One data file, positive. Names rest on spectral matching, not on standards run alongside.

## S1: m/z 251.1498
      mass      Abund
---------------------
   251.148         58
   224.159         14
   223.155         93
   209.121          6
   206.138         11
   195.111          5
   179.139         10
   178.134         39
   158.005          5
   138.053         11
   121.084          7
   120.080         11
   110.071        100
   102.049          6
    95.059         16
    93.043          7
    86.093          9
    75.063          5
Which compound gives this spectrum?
C12H19N4O2+; most likely C12H18N4O2 as [M+H]+. No structure assigned. (p = 0.91). tR 1.0 min.
Peak assignments: 251.148 precursor; 223.155 C11H19N4O+; 195.111 C10H15N2O2+; 178.134 C10H16N3+; 138.053 C5H6N4O+•; 120.080 C8H10N+; 110.071 C5H8N3+; 95.059 C5H7N2+; 93.043 C5H5N2+
Ranked candidates: 14% Histidinyl-Isoleucine, CCC(C)C(NC(=O)C(N)Cc1c[nH]cn1)C(=O)O as [M+H-H2O]+; 12% Histidinyl-Leucine, CC(C)CC(NC(=O)C(N)Cc1c[nH]cn1)C(=O)O as [M+H-H2O]+; 8% Cyclo(histidyl-leucyl), CC(C)CC1NC(=O)C(Cc2cnc[nH]2)NC1=O as [M+H]+; 66% not listed

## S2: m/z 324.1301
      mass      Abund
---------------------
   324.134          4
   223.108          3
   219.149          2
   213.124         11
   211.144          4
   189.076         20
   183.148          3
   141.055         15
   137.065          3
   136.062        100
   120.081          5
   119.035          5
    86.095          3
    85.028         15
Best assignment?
C13H18N5O5+; most likely C13H17N5O5 as [M+H]+. No structure assigned. Class: Purine nucleosides. (p = 0.93). tR 1.1 min.
Peak assignments: 213.124 C10H17N2O3+; 141.055 C7H9O3+; 136.062 C5H6N5+; 120.081 C8H10N+; 119.035 C5H3N4+; 85.028 C4H5O2+
Ranked candidates for C13H17N5O5 [M+H]+: 17% CCC(=O)OC1C(O)C(CO)OC1n1cnc2c(N)ncnc21; 12% CCOC1OC2C(CO)OC(n3cnc4c(N)ncnc43)C2O1; 71% not listed

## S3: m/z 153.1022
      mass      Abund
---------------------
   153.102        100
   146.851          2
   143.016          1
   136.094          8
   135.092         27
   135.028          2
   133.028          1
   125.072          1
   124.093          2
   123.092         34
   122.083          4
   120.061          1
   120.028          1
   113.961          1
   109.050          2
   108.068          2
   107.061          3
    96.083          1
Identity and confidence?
C8H13N2O+; most likely C8H12N2O as [M+H]+. No structure assigned. (p = 0.95). tR 1.1 min.
Peak assignments: 153.102 precursor; 135.092 C8H11N2+; 123.092 C7H11N2+; 122.083 C7H10N2+•; 107.061 C6H7N2+
Ranked candidates for C8H12N2O [M+H]+: 30% 2-(3,6-dimethylpyrazin-2-yl)ethanol, Cc1cnc(C)c(CCO)n1; 7% 2-(5,6-dimethylpyrazin-2-yl)ethanol, Cc1ncc(CCO)nc1C; 6% Cc1cnc(CCO)c(C)n1 (in silico); 57% not listed

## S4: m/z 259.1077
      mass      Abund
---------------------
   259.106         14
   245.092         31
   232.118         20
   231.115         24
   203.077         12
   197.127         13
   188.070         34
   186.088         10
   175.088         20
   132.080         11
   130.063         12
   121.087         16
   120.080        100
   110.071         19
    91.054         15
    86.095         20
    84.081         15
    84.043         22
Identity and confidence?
Ion formula probably C14H15N2O3+. (p = 0.64). tR 1.2 min.
Peak assignments: 259.106 precursor; 245.092 C13H13N2O3+; 188.070 C11H10NO2+; 132.080 C9H10N+; 121.087 C8H11N+•; 120.080 C8H10N+; 91.054 C7H7+; 84.081 C5H10N+; 84.043 C4H6NO+

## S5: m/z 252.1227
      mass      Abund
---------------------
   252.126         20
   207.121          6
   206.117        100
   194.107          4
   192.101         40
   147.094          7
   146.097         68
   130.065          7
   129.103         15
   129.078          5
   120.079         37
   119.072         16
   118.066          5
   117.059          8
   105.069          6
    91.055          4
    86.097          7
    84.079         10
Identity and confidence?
C13H18NO4+; most likely C13H17NO4 as [M+H]+. No structure assigned. (p = 0.94). tR 1.7 min.
Peak assignments: 206.117 C12H16NO2+; 192.101 C11H14NO2+; 146.097 C10H12N+; 130.065 C9H8N+; 120.079 C8H10N+; 119.072 C8H9N+•; 105.069 C8H9+; 91.055 C7H7+; 86.097 C5H12N+
Ranked candidates for C13H17NO4 [M+H]+: 10% COC(=O)C(C)NC(Cc1ccccc1)C(=O)O (in silico); 8% 1-methyl hydrogen 3-phenyl-2(s),2'(s)-iminodipropionate, COC(=O)C(Cc1ccccc1)NC(C)C(=O)O; 4% CC(CC(=O)O)NC(Cc1ccccc1)C(=O)O (in silico); 78% not listed

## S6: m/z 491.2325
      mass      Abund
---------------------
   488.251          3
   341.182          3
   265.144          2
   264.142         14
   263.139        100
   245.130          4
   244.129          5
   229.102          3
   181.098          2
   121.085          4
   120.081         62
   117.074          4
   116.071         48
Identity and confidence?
Composition C24H35N4O5S+; not identified further. (p = 0.99). tR 1.8 min.
Peak assignments: 263.139 C14H19N2O3+; 244.129 C10H18N3O4+; 120.081 C8H10N+; 116.071 C5H10NO2+

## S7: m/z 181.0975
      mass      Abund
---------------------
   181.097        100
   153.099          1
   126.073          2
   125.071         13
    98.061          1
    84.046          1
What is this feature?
Composition C9H13N2O2+; not identified further. (p = 1.00). tR 2.1 min.
Peak assignments: 181.097 precursor; 125.071 C6H9N2O+; 98.061 C5H8NO+

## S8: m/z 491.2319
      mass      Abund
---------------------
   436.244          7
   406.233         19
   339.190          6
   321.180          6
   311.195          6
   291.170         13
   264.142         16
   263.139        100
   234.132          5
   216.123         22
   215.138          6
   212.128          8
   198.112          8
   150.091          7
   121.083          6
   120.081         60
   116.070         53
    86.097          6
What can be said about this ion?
C24H35N4O5S+; most likely C24H34N4O5S as [M+H]+. No structure assigned. (p = 0.92). tR 2.2 min.
Peak assignments: 406.233 C21H32N3O5+; 321.180 C17H25N2O4+; 311.195 C16H27N2O4+; 291.170 C16H23N2O3+; 263.139 C14H19N2O3+; 234.132 C10H20NO5+; 216.123 C10H18NO4+; 215.138 C10H19N2O3+; 212.128 C11H18NO3+; 198.112 C10H16NO3+; 150.091 C9H12NO+; 120.081 C8H10N+; 116.070 C5H10NO2+; 86.097 C5H12N+
Ranked candidates for C24H34N4O5S [M+H]+: 15% CSCCC(NC(=O)C1CCCN1)C(=O)NC(Cc1ccccc1)C(=O)N1CCCC1C(=O)O (in silico); 85% not listed

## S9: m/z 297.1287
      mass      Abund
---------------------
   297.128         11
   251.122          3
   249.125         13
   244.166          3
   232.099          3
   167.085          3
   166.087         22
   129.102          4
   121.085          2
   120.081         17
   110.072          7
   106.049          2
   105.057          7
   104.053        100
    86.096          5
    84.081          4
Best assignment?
[M+H]+ of C14H20N2O3S. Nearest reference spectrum H-Met-Phe-OH, CSCCC(N)C(=O)NC(Cc1ccccc1)C(=O)O; the fit is partial, so an isomer is as likely. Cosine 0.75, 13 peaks. tR 2.3 min.
Peak assignments: 297.128 precursor; 251.122 C13H19N2OS+; 232.099 C10H18NO3S+; 120.081 C8H10N+; 104.053 C4H10NS+; 86.096 C5H12N+; 84.081 C5H10N+

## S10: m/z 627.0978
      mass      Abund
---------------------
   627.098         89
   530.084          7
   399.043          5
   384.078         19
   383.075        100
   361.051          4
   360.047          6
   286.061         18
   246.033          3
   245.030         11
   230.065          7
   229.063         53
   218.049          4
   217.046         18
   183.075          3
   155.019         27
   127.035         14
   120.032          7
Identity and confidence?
Not annotated. tR 2.6 min.

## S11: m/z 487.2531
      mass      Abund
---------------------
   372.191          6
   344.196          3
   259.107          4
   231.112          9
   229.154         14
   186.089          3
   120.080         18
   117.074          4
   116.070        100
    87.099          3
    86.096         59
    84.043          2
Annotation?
C25H35N4O6+; most likely C25H34N4O6 as [M+H]+. No structure assigned. (p = 0.91). tR 2.8 min.
Peak assignments: 372.191 C20H26N3O4+; 231.112 C13H15N2O2+; 229.154 C11H21N2O3+; 120.080 C8H10N+; 116.070 C5H10NO2+; 86.096 C5H12N+
Ranked candidates for C25H34N4O6 [M+H]+: 9% CC(C)CC(NC(=O)C(Cc1ccccc1)NC(=O)C1CCC(=O)N1)C(=O)N1CCCC1C(=O)O (in silico); 5% CCC(C)C(NC(=O)C(Cc1ccccc1)NC(=O)C1CCC(=O)N1)C(=O)N1CCCC1C(=O)O (in silico); 86% not listed

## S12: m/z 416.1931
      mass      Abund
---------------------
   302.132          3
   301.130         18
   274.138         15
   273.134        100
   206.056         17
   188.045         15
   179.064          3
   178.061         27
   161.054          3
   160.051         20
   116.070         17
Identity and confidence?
C20H26N5O5+; most likely C20H25N5O5 as [M+H]+. No structure assigned. (p = 0.94). tR 2.9 min.
Peak assignments: 273.134 C14H17N4O2+; 206.056 C9H8N3O3+; 188.045 C9H6N3O2+; 178.061 C8H8N3O2+; 160.051 C8H6N3O+; 116.070 C5H10NO2+

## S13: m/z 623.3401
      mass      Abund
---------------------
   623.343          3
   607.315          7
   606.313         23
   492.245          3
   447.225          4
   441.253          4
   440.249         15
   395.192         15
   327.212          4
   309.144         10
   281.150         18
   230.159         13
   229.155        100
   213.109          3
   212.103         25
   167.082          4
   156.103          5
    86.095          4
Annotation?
C29H47N6O9+; most likely C29H46N6O9 as [M+H]+. No structure assigned. (p = 0.95). tR 2.9 min.
Peak assignments: 623.343 precursor; 606.313 C29H44N5O9+; 440.249 C20H34N5O6+; 395.192 C18H27N4O6+; 229.155 C11H21N2O3+; 212.103 C9H14N3O3+; 156.103 C8H14NO2+

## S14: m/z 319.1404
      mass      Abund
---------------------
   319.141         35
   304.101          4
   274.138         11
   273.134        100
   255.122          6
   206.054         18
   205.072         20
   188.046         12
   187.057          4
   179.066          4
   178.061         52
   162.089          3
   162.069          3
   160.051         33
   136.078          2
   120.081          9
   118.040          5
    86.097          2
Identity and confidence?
C15H19N4O4+; most likely C15H18N4O4 as [M+H]+. No structure assigned. Class: Carboxylic acids and derivatives. (p = 0.96). tR 2.9 min.
Peak assignments: 319.141 precursor; 273.134 C14H17N4O2+; 255.122 C14H15N4O+; 206.054 C9H8N3O3+; 205.072 C9H9N4O2+; 188.046 C9H6N3O2+; 178.061 C8H8N3O2+; 120.081 C8H10N+; 118.040 C6H4N3+

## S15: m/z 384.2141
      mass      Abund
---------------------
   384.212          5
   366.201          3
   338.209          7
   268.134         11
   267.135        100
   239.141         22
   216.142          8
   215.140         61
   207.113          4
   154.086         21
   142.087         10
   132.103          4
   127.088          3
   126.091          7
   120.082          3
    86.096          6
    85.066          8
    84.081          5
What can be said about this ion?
C18H30N3O6+; most likely C18H29N3O6 as [M+H]+. No structure assigned. (p = 0.91). tR 2.9 min.
Peak assignments: 384.212 precursor; 268.134 C17H18NO2+; 215.140 C13H17N3+•; 207.113 C11H15N2O2+; 154.086 C8H12NO2+; 126.091 C7H12NO+; 86.096 C5H12N+; 85.066 C5H9O+; 84.081 C5H10N+

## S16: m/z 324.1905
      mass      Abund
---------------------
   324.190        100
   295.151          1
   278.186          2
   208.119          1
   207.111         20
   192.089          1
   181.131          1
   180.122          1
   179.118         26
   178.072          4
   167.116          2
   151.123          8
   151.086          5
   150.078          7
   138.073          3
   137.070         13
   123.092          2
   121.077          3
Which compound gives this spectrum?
C16H26N3O4+; most likely C16H25N3O4 as [M+H]+. No structure assigned. Class: Carboxylic acids and derivatives. (p = 0.99). tR 3.0 min.
Peak assignments: 324.190 precursor; 278.186 C15H24N3O2+; 207.111 C11H15N2O2+; 179.118 C10H15N2O+; 178.072 C9H10N2O2+•; 167.116 C9H15N2O+; 151.123 C9H15N2+; 151.086 C8H11N2O+; 150.078 C8H10N2O+•; 137.070 C7H9N2O+; 123.092 C7H11N2+; 121.077 C7H9N2+

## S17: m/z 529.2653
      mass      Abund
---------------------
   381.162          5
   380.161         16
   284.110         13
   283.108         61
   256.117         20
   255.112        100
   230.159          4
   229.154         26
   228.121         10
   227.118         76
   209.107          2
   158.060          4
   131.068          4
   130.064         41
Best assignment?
Composition C27H37N4O7+; not identified further. Another ion of the same compound would help confirm this. (p = 0.91). tR 3.0 min.
Peak assignments: 283.108 C16H15N2O3+; 255.112 C15H15N2O2+; 229.154 C11H21N2O3+; 227.118 C14H15N2O+; 130.064 C9H8N+

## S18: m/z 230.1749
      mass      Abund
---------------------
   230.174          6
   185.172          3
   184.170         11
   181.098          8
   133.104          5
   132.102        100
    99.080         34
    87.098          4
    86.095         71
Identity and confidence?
C12H24NO3+; most likely C12H23NO3 as [M+H]+. No structure assigned. (p = 1.00). tR 3.2 min.
Peak assignments: 230.174 precursor; 184.170 C11H22NO+; 132.102 C6H14NO2+; 99.080 C6H11O+; 86.095 C5H12N+

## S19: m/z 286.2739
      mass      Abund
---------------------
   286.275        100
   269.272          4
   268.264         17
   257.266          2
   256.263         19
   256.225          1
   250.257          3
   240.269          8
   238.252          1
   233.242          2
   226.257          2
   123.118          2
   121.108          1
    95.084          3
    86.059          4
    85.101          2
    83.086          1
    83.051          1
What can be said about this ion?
C17H36NO2+; most likely C17H35NO2 as [M+H]+. No structure assigned. (p = 0.85). tR 4.1 min.
Peak assignments: 286.275 precursor; 268.264 C17H34NO+; 256.263 C16H34NO+; 256.225 C15H30NO2+; 240.269 C16H34N+; 238.252 C16H32N+; 95.084 C7H11+; 86.059 C4H8NO+; 85.101 C6H13+; 83.086 C6H11+
Ranked candidates for C17H35NO2 [M+H]+: 15% 3-dehydro-15-methylhexadecasphinganine, CC(C)CCCCCCCCCCCC(=O)C(N)CO; 7% 2-amino-1-hydroxyheptadecan-3-one, CCCCCCCCCCCCCCC(=O)C(N)CO; 78% not listed

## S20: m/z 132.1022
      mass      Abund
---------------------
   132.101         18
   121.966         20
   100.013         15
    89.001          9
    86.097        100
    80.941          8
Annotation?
C6H14NO2+; most likely C6H13NO2 as [M+H]+. No structure assigned. (p = 0.98). tR 9.8 min.
Peak assignments: 132.101 precursor; 86.097 C5H12N+
Ranked candidates for C6H13NO2 [M+H]+: 30% Isoleucine, CCC(C)C(N)C(=O)O; 4% Leucine, CC(C)CC(N)C(=O)O; 66% not listed

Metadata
Study organism: Homo sapiens
Acquired on: maXis
Preparation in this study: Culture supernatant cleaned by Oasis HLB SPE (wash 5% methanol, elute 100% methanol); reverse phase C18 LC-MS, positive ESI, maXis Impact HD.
Sample metadata: extract: SPE, 100% methanol elution; strain: Bacteroides fragilis CL07T00C01; setting: anaerobic; method: C18 reverse phase, positive ESI, maXis Impact HD; medium: tryptic soy broth; material: culture supernatant
Dataset: HMP cultures full set
Keywords: bacteria, cultures, gut
Accession: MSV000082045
